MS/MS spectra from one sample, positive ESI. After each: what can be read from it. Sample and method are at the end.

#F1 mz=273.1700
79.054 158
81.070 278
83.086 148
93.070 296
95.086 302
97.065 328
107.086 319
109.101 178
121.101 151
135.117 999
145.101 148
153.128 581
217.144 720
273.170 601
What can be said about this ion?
Likely formula C14H24O5 ([M+H]+, ion C14H25O5+). Estimated probability 0.83. Observed at 391 s.
Assigned peaks: 79.054: C6H7+; 81.070: C6H9+; 83.086: C6H11+; 93.070: C7H9+; 95.086: C7H11+; 97.065: C6H9O+; 107.086: C8H11+; 109.101: C8H13+; 135.117: C10H15+; 145.101: C11H13+; 153.128: C10H17O+; 217.144: C11H21O4+ loss of C3H4O; 273.170: precursor

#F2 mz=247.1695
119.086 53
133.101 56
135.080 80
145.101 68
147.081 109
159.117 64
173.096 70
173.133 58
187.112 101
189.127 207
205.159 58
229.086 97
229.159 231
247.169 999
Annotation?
The ion is C16H23O2+. Estimated probability 1.00. Observed at 390 s.
Assigned peaks: 119.086: C9H11+; 145.101: C11H13+; 147.081: C10H11O+; 159.117: C12H15+ loss of C4H8O2; 173.096: C12H13O+ loss of C4H10O; 173.133: C13H17+ loss of C3H6O2; 187.112: C13H15O+ loss of C3H8O; 189.127: C13H17O+ loss of C3H6O; 205.159: C14H21O+ loss of C2H2O; 229.159: C16H21O+ loss of H2O; 247.169: precursor

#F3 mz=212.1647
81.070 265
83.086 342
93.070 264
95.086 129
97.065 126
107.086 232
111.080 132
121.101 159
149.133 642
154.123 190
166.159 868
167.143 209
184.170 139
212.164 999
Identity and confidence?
The ion is C12H22NO2+. Estimated probability 1.00. Observed at 397 s.
Assigned peaks: 81.070: C6H9+; 83.086: C6H11+; 93.070: C7H9+; 95.086: C7H11+; 97.065: C6H9O+; 107.086: C8H11+; 111.080: C7H11O+; 149.133: C11H17+ loss of CH5NO2; 154.123: C9H16NO+ loss of C3H6O; 166.159: C11H20N+ loss of CH2O2; 167.143: C11H19O+ loss of CH3NO; 184.170: C11H22NO+ loss of CO; 212.164: precursor

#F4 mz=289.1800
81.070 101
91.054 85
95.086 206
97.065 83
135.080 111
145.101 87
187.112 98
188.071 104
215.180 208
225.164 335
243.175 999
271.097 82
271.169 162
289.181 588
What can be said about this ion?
Level 3: related to the [M+H-H2O]+ ion of 7-hydroxy-1,4a-dimethyl-9-oxo-7-propan-2-yl-2,3,4,4b,5,6,10,10a-octahydrophenanthrene-1-carboxylic acid, CC(C)C1(O)C=C2C(=O)CC3C(C)(C(=O)O)CCCC3(C)C2CC1, with -C2H4 (-28.0313 Da). Ion formula C18H25O3+. The scaffold is a hypothesis. Observed at 390 s.
Assigned peaks: 81.070: C6H9+; 91.054: C7H7+; 95.086: C7H11+; 97.065: C6H9O+; 145.101: C11H13+; 187.112: C13H15O+; 215.180: C16H23+ loss of C2H2O3; 225.164: C17H21+ loss of CH2O2 + H2O; 243.175: C17H23O+ loss of CH2O2; 271.169: C18H23O2+ loss of H2O; 289.181: precursor

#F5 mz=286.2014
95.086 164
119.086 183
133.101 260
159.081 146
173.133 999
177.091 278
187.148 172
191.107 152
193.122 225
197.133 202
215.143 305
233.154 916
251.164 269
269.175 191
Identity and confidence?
The ion is C15H28NO4+. Estimated probability 1.00. Observed at 402 s.
Assigned peaks: 95.086: C7H11+; 119.086: C9H11+; 173.133: C13H17+; 187.148: C14H19+ loss of CH9NO4; 191.107: C12H15O2+ loss of C3H13NO2; 193.122: C12H17O2+ loss of C3H11NO2; 197.133: C15H17+ loss of H11NO4; 215.143: C15H19O+ loss of H9NO3; 233.154: C15H21O2+ loss of 2 H2O + NH3; 251.164: C15H23O3+ loss of H2O + NH3; 269.175: C15H25O4+ loss of NH3

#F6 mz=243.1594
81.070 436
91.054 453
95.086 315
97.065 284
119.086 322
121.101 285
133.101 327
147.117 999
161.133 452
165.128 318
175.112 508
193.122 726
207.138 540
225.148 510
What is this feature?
The ion is C13H23O4+. Estimated probability 0.99. Observed at 388 s.
Assigned peaks: 81.070: C6H9+; 91.054: C7H7+; 95.086: C7H11+; 97.065: C6H9O+; 119.086: C9H11+; 147.117: C11H15+ loss of C2H8O4; 161.133: C12H17+ loss of CH6O4; 165.128: C11H17O+ loss of C2H6O3; 175.112: C12H15O+ loss of CH8O3; 193.122: C12H17O2+ loss of CH6O2; 207.138: C13H19O2+ loss of 2 H2O; 225.148: C13H21O3+ loss of H2O

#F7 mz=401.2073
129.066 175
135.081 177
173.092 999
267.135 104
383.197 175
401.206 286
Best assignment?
Likely formula C22H28N2O5 ([M+H]+, ion C22H29N2O5+). Class: Benzene and substituted derivatives. Estimated probability 0.99. Observed at 411 s.
Assigned peaks: 129.066: C5H9N2O2+; 173.092: C7H13N2O3+; 267.135: C13H19N2O4+; 383.197: C22H27N2O4+ loss of H2O; 401.206: precursor

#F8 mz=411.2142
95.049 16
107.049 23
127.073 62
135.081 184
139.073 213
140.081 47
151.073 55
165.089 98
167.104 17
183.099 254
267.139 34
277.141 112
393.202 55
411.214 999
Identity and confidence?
Likely formula C21H26N6O3 ([M+H]+, ion C21H27N6O3+). Class: Benzene and substituted derivatives. Estimated probability 0.90. Observed at 388 s.
Assigned peaks: 95.049: C6H7O+; 107.049: C7H7O+; 165.089: C6H9N6+; 167.104: C6H11N6+; 183.099: C6H11N6O+; 277.141: C12H17N6O2+; 393.202: C21H25N6O2+ loss of H2O; 411.214: precursor
Candidates for C21H26N6O3 [M+H]+, with the chance of each: 0.21 CC(C)(c1ccc(O)cc1)c1ccc(OCC(O)CNc2nc(N)nc(N)n2)cc1 (in silico); 0.79 none of these

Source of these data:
Source given for the study: environmental samples
MS platform: Q Exactive
Material: aerosol filter extract
Data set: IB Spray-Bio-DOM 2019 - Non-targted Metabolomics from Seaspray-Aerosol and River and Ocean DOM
